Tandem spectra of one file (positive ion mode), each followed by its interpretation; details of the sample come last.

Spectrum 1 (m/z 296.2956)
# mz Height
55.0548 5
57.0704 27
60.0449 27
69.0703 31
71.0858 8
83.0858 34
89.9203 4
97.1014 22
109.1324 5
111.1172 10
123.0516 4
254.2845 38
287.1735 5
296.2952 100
The ion is C19H38NO+. RT 387 s.

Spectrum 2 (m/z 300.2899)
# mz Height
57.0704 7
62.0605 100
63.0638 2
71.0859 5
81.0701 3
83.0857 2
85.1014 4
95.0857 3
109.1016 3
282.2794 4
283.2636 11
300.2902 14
Fragments: 283.2636 C18H35O2+, 62.0605 C2H8NO+. Palmitoylethanolamide, C18H37NO2, [M+H]+, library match (level 2). SMILES C(CCCCCCCC)CCCCCCC(=O)NCCO Chain, branch and double-bond positions are not determined. RT 331 s.

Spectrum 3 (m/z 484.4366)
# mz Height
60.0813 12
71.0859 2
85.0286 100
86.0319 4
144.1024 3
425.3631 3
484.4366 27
Fragment formulas: 85.0286 C4H5O2+, 60.0813 C3H10N+. acylcarnitine; CAR 22:0; C29H57NO4; [M+H]+. RT 362 s.

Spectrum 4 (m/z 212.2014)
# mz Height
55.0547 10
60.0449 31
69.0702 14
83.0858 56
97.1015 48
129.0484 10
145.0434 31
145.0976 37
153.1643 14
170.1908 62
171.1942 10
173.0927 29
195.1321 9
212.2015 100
Assigned ions: 170.1908 C11H24N+, 153.1643 C11H21+, 97.1015 C7H13+, 83.0858 C6H11+, 69.0702 C5H9+, 60.0449 C2H6NO+. The ion is C13H26NO+. RT 432 s.

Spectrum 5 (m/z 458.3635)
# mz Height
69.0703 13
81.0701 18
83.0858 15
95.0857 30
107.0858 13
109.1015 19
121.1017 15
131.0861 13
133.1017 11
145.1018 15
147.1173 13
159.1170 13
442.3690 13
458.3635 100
Peaks explained: 109.1015 C8H13+, 95.0857 C7H11+. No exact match. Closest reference: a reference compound, CC(C)CCCC(C)C1CCC2C3CC=C4CC(NC(CO)C(=O)O)CCC4(C)C3CCC12C ([M+H]+ 474.3942), shifted by -16.0313 (-CH4). (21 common, 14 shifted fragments) Likely C29H47NO3, observed as [M+H]+. Treat the relationship as a lead only. RT 435 s.

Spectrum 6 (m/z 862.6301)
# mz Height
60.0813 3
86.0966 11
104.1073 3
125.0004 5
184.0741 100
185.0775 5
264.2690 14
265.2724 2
Fragment formulas: 264.2690 C18H34N+, 184.0741 C5H15NO4P+, 125.0004 C2H6O4P+, 86.0966 C5H12N+. phosphatidylcholine; PC 42:6; C50H88NO8P; [M+H]+. Only the total of carbons and double bonds is known. RT 398 s.

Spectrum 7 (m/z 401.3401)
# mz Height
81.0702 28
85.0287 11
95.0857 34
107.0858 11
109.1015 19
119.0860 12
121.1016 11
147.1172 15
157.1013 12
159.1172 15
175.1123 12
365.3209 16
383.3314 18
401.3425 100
Fragments: 383.3314 C27H43O+, 109.1015 C8H13+, 95.0857 C7H11+, 81.0702 C6H9+. The ion is C27H45O2+. RT 436 s.

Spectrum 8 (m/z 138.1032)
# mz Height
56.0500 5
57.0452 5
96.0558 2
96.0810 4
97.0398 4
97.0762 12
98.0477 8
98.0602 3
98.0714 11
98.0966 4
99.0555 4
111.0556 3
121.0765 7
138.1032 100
The ion is C7H12N3+. This ion alone may not settle the call. RT 363 s.

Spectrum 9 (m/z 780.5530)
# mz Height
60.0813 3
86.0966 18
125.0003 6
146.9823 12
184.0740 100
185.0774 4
Fragment formulas: 184.0740 C5H15NO4P+, 125.0003 C2H6O4P+, 86.0966 C5H12N+. Likely formula C44H78NO8P ([M+H]+, ion C44H79NO8P+). RT 397 s.

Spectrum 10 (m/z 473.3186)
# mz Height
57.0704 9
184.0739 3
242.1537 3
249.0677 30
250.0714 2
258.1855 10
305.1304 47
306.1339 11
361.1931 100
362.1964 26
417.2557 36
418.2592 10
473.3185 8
Assigned ions: 361.1931 C21H30O3P+, 305.1304 C17H22O3P+. Likely formula C29H45O3P ([M+H]+, ion C29H46O3P+). RT 357 s.
Chance of each structure for C29H45O3P [M+H]+: 25% CC(C)(C)c1ccc(OP(C)(=O)Oc2ccc(C(C)(C)C)cc2C(C)(C)C)c(C(C)(C)C)c1; 14% bis(2,4-ditert-butylphenyl) methyl phosphite, COP(Oc1ccc(C(C)(C)C)cc1C(C)(C)C)Oc1ccc(C(C)(C)C)cc1C(C)(C)C; 11% Cc1cc(C(C)(C)C)c(OP(O)Oc2ccc(C(C)(C)C)cc2C(C)(C)C)c(C(C)(C)C)c1; 50% none of these

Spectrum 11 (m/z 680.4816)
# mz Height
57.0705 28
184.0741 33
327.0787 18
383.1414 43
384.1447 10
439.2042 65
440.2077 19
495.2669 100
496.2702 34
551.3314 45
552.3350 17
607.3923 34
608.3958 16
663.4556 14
Assigned ions: 551.3314 C34H48O4P+, 495.2669 C30H40O4P+, 439.2042 C26H32O4P+. The ion is C42H67NO4P+. RT 453 s.

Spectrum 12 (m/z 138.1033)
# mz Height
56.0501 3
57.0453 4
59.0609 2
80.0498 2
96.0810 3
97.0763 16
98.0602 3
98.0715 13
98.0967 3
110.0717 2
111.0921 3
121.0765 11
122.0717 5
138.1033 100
Fragment formulas: 122.0717 C6H8N3+, 121.0765 C7H9N2+, 98.0967 C6H12N+, 98.0715 C4H8N3+, 97.0763 C5H9N2+, 57.0453 C2H5N2+. The ion is C7H12N3+. RT 461 s.

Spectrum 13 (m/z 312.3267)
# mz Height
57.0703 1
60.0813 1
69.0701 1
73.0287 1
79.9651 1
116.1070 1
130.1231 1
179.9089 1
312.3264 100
Assigned ions: 130.1231 C7H16NO+, 116.1070 C6H14NO+, 60.0813 C3H10N+, 57.0703 C4H9+. The ion is C20H42NO+. RT 371 s.
Chance of each structure for C20H41NO [M+H]+: 11% Icosanamide, CCCCCCCCCCCCCCCCCCCC(N)=O; 6% 2,6-dimethyl-4-tetradecylmorpholine, CCCCCCCCCCCCCCN1CC(C)OC(C)C1; 4% N,N-diethylhexadecanamide, CCCCCCCCCCCCCCCC(=O)N(CC)CC; 79% none of these

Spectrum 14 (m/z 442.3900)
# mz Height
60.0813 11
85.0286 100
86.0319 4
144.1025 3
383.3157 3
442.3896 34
Peaks explained: 85.0286 C4H5O2+, 60.0813 C3H10N+. acylcarnitine; CAR 19:0; C26H51NO4; [M+H]+. RT 333 s.

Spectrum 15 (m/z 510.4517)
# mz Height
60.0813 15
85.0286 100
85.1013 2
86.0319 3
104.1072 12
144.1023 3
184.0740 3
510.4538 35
Fragment formulas: 104.1072 C5H14NO+, 85.0286 C4H5O2+, 60.0813 C3H10N+. The ion is C31H60NO4+. RT 362 s.

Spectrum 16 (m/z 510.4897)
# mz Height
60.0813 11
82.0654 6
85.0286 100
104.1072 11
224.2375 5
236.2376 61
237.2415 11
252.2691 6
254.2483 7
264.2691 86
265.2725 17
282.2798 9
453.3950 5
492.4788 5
Fragments: 264.2691 C18H34N+, 85.0286 C4H5O2+. Cer 32:1;O2, C32H63NO3, [M+H]+; ceramide by its class-specific fragments. RT 414 s.

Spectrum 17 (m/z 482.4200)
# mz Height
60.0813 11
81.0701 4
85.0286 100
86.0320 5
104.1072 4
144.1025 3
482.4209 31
The ion is C29H56NO4+. RT 344 s.

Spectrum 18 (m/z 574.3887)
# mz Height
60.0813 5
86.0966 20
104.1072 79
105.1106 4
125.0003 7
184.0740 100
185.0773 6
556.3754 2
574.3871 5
Fragments: 184.0740 C5H15NO4P+, 125.0003 C2H6O4P+, 104.1072 C5H14NO+, 86.0966 C5H12N+. Level 3: LPC 22:3 | C30H56NO7P | [M+H]+. RT 321 s.

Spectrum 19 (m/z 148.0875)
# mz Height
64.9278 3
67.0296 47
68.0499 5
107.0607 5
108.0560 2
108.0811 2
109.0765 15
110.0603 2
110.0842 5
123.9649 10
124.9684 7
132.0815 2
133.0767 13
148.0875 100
Peaks explained: 109.0765 C6H9N2+, 107.0607 C6H7N2+, 67.0296 C3H3N2+. The ion is C8H10N3+. RT 408 s.

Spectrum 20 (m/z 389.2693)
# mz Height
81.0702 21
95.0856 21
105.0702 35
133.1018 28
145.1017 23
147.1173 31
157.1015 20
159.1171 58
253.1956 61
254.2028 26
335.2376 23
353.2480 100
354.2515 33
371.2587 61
Fragments: 371.2587 C24H35O3+, 353.2480 C24H33O2+, 253.1956 C19H25+, 159.1171 C12H15+, 147.1173 C11H15+, 105.0702 C8H9+. The ion is C24H37O4+. RT 436 s.

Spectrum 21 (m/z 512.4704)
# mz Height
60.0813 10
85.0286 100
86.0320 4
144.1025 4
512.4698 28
Fragments are those of a acylcarnitine. Mass fits CAR 24:0, C31H61NO4, as [M+H]+. The spectrum gives chain length, not branching or attachment site. RT 403 s.

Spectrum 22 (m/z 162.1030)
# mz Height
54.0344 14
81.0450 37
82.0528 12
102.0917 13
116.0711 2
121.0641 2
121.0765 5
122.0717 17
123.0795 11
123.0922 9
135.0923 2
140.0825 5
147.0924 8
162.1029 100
Assigned ions: 122.0717 C6H8N3+, 121.0765 C7H9N2+, 81.0450 C4H5N2+, 54.0344 C3H4N+. Level 3: related to the [M+H-H2O]+ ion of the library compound, CCc1noc(C2CN=CNC2)n1, with +CH -N (-0.9952 Da). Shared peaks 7, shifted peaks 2. Ion formula C9H12N3+. The scaffold is a hypothesis. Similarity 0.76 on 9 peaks. RT 421 s.

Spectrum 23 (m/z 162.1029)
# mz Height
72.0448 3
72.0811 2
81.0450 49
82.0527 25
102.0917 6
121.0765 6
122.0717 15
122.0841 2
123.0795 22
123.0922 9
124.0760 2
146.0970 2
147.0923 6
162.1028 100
The ion is C9H12N3+. RT 375 s.

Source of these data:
Organism: Mus musculus
Acquired on: Q Exactive
Preparation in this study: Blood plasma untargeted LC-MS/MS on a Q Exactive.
This injection: material: blood plasma; time: 10 weeks
Dataset: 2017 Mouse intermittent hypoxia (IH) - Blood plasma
Keywords: intermittent hypoxia, Blood plasma
